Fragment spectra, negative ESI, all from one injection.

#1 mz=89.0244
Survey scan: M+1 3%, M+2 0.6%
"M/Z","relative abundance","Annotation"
"41.003","4","C2HO- (CH4O2 lost)"
"43.019","16","C2H3O- (CH2O2 lost)"
"44.998","1","CHO2- (C2H4O lost)"
"59.014","3","C2H3O2- (CH2O lost)"
"71.014","2","C3H3O2- (H2O lost)"
"87.009","1",""
"89.024","100","precursor"
Annotation?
Composition C3H5O3-; not identified further. (p = 1.00). RT 6.0 min. Energy setting: 77.

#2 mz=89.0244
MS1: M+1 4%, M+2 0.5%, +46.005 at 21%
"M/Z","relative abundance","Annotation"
"41.003","4","C2HO- (CH4O2 lost)"
"43.019","17","C2H3O- (CH2O2 lost)"
"44.998","1","CHO2- (C2H4O lost)"
"59.014","3","C2H3O2- (CH2O lost)"
"71.014","2","C3H3O2- (H2O lost)"
"87.009","1",""
"89.024","100","precursor"
Identity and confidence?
Composition C3H5O3-; not identified further. (p = 1.00). RT 5.9 min. Energy setting: 77.

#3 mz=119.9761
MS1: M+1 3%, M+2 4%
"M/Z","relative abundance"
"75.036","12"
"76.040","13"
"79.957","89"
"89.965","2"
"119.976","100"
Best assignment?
C2H2NO3S-; most likely C2H3NO3S as [M-H]-. No structure assigned. Likely class: Organic sulfonic acids and derivatives. (p = 0.99). RT 5.6 min. Energy setting: 77.
Possible structures for C2H3NO3S [M-H]- (probability): cyanomethanesulfonic acid, N#CCS(=O)(=O)O 0.45; 1H-azirine-2-sulfonic acid, O=S(=O)(O)C1=CN1 0.04; none of these 0.51

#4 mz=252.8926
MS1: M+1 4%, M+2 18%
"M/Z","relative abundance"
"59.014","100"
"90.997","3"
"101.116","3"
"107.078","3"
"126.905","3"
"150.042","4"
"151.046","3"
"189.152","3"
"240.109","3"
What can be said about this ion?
Unassigned. RT 5.9 min. Energy setting: 77.

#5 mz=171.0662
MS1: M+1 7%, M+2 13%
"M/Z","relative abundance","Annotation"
"43.048","2",""
"72.993","3",""
"87.056","2",""
"88.886","2",""
"127.077","100","C7H11O2- (CO2 lost)"
"171.066","19","precursor"
What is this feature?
C8H11O4-; most likely C8H12O4 as [M-H]-. No structure assigned. (p = 0.90). RT 6.0 min. Energy setting: 77.
Possible structures for C8H12O4 [M-H]- (probability): 1,4-Cyclohexanedicarboxylic acid, O=C(O)C1CCC(C(=O)O)CC1 0.30; none of these 0.70

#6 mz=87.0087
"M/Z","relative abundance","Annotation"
"41.003","13","C2HO- (CH2O2 lost)"
"43.019","2","C2H3O- (CO2 lost)"
"43.063","2",""
"59.014","2","C2H3O2- (CO lost)"
"64.958","2",""
"72.993","4","C2HO3- (CH2 lost)"
"87.009","100","precursor"
Annotation?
Composition C3H3O3-; not identified further. May be an in-source fragment. (p = 1.00). RT 5.6 min. Energy setting: 77.

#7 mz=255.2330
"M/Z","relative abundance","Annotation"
"59.014","52","C2H3O2-"
"61.988","7",""
"96.104","2",""
"116.075","1",""
"135.095","1",""
"156.991","2",""
"211.209","1",""
"226.908","1",""
"255.233","100","precursor"
Identity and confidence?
Composition C16H31O2-; not identified further. (p = 1.00). RT 6.0 min. Energy setting: 77.

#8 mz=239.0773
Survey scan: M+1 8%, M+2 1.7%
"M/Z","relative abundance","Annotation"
"55.019","6","C3H3O-"
"59.014","100","C2H3O2-"
"71.014","38","C3H3O2-"
"84.109","6",""
"87.009","6","C3H3O3-"
"89.024","54","C3H5O3-"
"101.025","17","C4H5O3-"
"113.025","10","C5H5O3-"
"119.035","15","C4H7O4-"
"179.056","19","C6H11O6- (C2H4O2 lost)"
What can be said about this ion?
Composition C8H15O8-; not identified further. (p = 0.99). RT 5.6 min. Energy setting: 77.

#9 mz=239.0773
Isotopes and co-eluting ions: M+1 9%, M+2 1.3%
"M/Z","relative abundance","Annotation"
"59.014","100","C2H3O2-"
"69.921","3",""
"71.014","16","C3H3O2-"
"78.959","4",""
"81.954","3",""
"87.009","7","C3H3O3-"
"89.024","24","C3H5O3-"
"101.025","10","C4H5O3-"
"113.024","8","C5H5O3-"
"119.035","8","C4H7O4-"
"130.140","3",""
"141.017","14",""
"161.045","3",""
"179.056","14","C6H11O6- (C2H4O2 lost)"
Annotation?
Composition C8H15O8-; not identified further. (p = 0.99). RT 5.8 min. Energy setting: 77.

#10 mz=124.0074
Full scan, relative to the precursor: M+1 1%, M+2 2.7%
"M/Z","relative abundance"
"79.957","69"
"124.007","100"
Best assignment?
Taurine, NCCS(=O)(=O)O; C2H7NO3S, [M-H]-. No standard was run. Likely class: Organic sulfonic acids and derivatives. (p = 0.93). RT 5.5 min. Energy setting: 77.
Possible structures for C2H7NO3S [M-H]- (probability): Taurine, NCCS(=O)(=O)O 0.93; none of these 0.07

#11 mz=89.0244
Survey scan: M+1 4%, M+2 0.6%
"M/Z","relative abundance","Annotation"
"41.003","4","C2HO- (CH4O2 lost)"
"43.019","17","C2H3O- (CH2O2 lost)"
"59.014","2","C2H3O2- (CH2O lost)"
"71.014","2","C3H3O2- (H2O lost)"
"87.009","1",""
"89.024","100","precursor"
What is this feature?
Composition C3H5O3-; not identified further. (p = 1.00). RT 6.0 min. Energy setting: 77.

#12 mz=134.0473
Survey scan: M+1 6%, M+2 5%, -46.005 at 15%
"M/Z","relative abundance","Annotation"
"65.015","3","C3HN2- (C2H3N3 lost)"
"68.025","1",""
"92.025","3","C4H2N3- (CH2N2 lost)"
"107.036","12","C4H3N4- (HCN lost)"
"134.047","100","precursor"
Identity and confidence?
Composition C5H4N5-; not identified further. (p = 1.00). RT 5.5 min. Energy setting: 77.

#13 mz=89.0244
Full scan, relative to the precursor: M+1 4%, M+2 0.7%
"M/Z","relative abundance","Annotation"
"41.003","3","C2HO- (CH4O2 lost)"
"43.019","20","C2H3O- (CH2O2 lost)"
"59.014","3","C2H3O2- (CH2O lost)"
"71.014","2","C3H3O2- (H2O lost)"
"87.009","1",""
"89.024","100","precursor"
Which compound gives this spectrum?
Composition C3H5O3-; not identified further. (p = 1.00). RT 6.1 min. Energy setting: 77.

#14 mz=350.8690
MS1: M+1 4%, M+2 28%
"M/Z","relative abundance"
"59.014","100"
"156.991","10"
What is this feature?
Unknown. RT 6.1 min. Energy setting: 77.

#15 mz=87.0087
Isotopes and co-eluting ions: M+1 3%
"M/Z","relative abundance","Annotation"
"41.003","13","C2HO- (CH2O2 lost)"
"43.016","1",""
"43.019","2","C2H3O- (CO2 lost)"
"44.998","2","CHO2- (C2H2O lost)"
"59.014","2","C2H3O2- (CO lost)"
"67.039","1",""
"72.993","4","C2HO3- (CH2 lost)"
"81.097","1",""
"87.009","100","precursor"
Identity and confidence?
Composition C3H3O3-; not identified further. May be an in-source fragment. (p = 1.00). RT 5.7 min. Energy setting: 77.

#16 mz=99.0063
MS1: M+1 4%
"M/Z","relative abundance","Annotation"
"41.998","3",""
"49.051","3",""
"52.981","3",""
"59.014","100",""
"71.014","4","C3H3O2- (CO lost)"
"77.968","3",""
"99.009","10","precursor"
What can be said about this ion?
Composition C4H3O3-; not identified further. (p = 0.91). RT 6.1 min. Energy setting: 77.

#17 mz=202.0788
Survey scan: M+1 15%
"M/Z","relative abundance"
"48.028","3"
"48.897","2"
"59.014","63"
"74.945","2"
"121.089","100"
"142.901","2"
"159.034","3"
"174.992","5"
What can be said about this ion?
Not annotated. RT 5.7 min. Energy setting: 77.

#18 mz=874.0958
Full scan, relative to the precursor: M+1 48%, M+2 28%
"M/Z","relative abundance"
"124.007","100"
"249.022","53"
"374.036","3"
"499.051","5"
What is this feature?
Unknown. RT 5.6 min. Energy setting: 77.

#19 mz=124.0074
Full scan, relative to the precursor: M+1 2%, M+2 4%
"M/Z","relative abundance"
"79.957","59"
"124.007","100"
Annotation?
Taurine, NCCS(=O)(=O)O; C2H7NO3S, [M-H]-. No standard was run. (p = 0.97). RT 5.8 min. Energy setting: 77.
Possible structures for C2H7NO3S [M-H]- (probability): Taurine, NCCS(=O)(=O)O 0.97; none of these 0.03

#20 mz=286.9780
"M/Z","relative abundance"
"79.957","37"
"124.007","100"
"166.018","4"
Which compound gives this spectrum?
No annotation. RT 5.6 min. Energy setting: 77.

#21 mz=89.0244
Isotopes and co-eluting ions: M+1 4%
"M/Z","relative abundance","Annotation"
"41.003","5","C2HO- (CH4O2 lost)"
"43.019","19","C2H3O- (CH2O2 lost)"
"44.998","5","CHO2- (C2H4O lost)"
"58.006","3",""
"59.014","22","C2H3O2- (CH2O lost)"
"71.014","10","C3H3O2- (H2O lost)"
"72.993","3","C2HO3- (CH4 lost)"
"87.009","1",""
"89.024","100","precursor"
Annotation?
Composition C3H5O3-; not identified further. (p = 1.00). RT 5.6 min. Energy setting: 77.

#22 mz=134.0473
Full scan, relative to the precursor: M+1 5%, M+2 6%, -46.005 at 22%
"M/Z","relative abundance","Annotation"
"65.015","2","C3HN2- (C2H3N3 lost)"
"66.010","1",""
"72.993","1",""
"75.009","5",""
"92.025","3","C4H2N3- (CH2N2 lost)"
"107.036","11","C4H3N4- (HCN lost)"
"134.047","100","precursor"
Annotation?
Composition C5H4N5-; not identified further. (p = 1.00). RT 5.9 min. Energy setting: 77.

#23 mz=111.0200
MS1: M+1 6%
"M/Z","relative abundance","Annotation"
"41.999","75","CNO- (C3H3NO lost)"
"65.999","6","C3NO- (CH3NO lost)"
"67.030","12","C3H3N2- (CO2 lost)"
"68.025","7",""
"95.927","4",""
"111.020","100","precursor"
What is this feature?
C4H3N2O2-; most likely C4H4N2O2 as [M-H]-. No structure assigned. (p = 0.93). RT 5.8 min. Energy setting: 77.
Possible structures for C4H4N2O2 [M-H]- (probability): Uracil, O=c1cc[nH]c(=O)[nH]1 0.16; 3H-imidazole-4-carboxylic acid, O=C(O)c1c[nH]cn1 0.06; 1H-pyrazole-5-carboxylic acid, O=C(O)c1cc[nH]n1 0.03; none of these 0.75

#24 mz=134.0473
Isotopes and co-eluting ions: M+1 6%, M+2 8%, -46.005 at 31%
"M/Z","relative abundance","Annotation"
"53.037","1",""
"65.015","1","C3HN2- (C2H3N3 lost)"
"75.009","4",""
"92.025","3","C4H2N3- (CH2N2 lost)"
"107.036","11","C4H3N4- (HCN lost)"
"134.047","100","precursor"
Which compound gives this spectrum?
Composition C5H4N5-; not identified further. (p = 1.00). RT 6.1 min. Energy setting: 77.

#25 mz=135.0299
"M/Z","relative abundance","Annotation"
"44.072","2",""
"44.998","6",""
"59.014","9","C2H3O2- acetate or sugar cross-ring ion"
"66.010","8",""
"71.014","3","C3H3O2- (CH2O2 + H2O lost)"
"72.993","12","C2HO3- (C2H6O2 lost)"
"75.009","100","C2H3O3- (C2H4O2 lost)"
"87.009","8","C3H3O3- (CH4O2 lost)"
"89.024","6","C3H5O3- (CH2O2 lost)"
"93.021","4",""
"93.035","3",""
"107.050","4",""
"108.022","3",""
"108.046","4",""
"117.019","5","C4H5O4- (H2O lost)"
"135.030","91","precursor"
What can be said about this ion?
Threonic acid, C4H8O5, [M-H]-, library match (level 2). SMILES C(O)(CO)C(O)C(=O)O Stereochemistry is not determined. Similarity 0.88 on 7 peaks. RT 6.1 min. Energy setting: 77.

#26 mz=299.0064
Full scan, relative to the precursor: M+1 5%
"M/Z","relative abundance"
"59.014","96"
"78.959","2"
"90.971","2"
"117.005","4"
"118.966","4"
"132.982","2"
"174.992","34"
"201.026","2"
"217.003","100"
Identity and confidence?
No confident match or formula. RT 5.8 min. Energy setting: 77.

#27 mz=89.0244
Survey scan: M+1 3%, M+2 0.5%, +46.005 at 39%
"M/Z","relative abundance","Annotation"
"41.003","4","C2HO- (CH4O2 lost)"
"43.019","18","C2H3O- (CH2O2 lost)"
"44.998","2","CHO2- (C2H4O lost)"
"58.006","1",""
"59.014","5","C2H3O2- (CH2O lost)"
"71.014","3","C3H3O2- (H2O lost)"
"87.009","1",""
"89.024","100","precursor"
What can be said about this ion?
Composition C3H5O3-; not identified further. (p = 1.00). RT 5.8 min. Energy setting: 77.

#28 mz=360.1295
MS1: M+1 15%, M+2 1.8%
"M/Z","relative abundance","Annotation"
"59.014","14","C2H3O2-"
"71.014","10","C3H3O2-"
"72.009","5","C2H2NO2-"
"89.024","14","C3H5O3-"
"93.035","4","C6H5O-"
"101.024","6","C4H5O3-"
"113.025","4","C5H5O3-"
"119.035","6","C4H7O4-"
"119.050","6","C8H7O-"
"163.040","16","C9H7O3-"
"180.067","100","C9H10NO3-"
Annotation?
Formula C15H23NO9 ([M-H]-), rings plus double bonds: 5. No structure assigned. RT 5.7 min. Energy setting: 77.

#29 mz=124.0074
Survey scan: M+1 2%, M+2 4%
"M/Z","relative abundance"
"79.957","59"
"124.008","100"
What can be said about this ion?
Taurine, NCCS(=O)(=O)O; C2H7NO3S, [M-H]-. No standard was run. Likely class: Organic sulfonic acids and derivatives. (p = 0.97). RT 5.7 min. Energy setting: 77.
Possible structures for C2H7NO3S [M-H]- (probability): Taurine, NCCS(=O)(=O)O 0.97; none of these 0.03

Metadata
Species: Mus musculus
Mass spectrometer: Thermo orbitrap exploris 240
Time: 6 h
Genotype: MBC knockout
Material: differentiated brown adipocytes
Treatment: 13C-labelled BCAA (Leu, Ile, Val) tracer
Run details: Cell; chromatography: HILIC; ACQUITY UPLC BEH Amide (100 × 2.1mm, 1.7um)
Dataset: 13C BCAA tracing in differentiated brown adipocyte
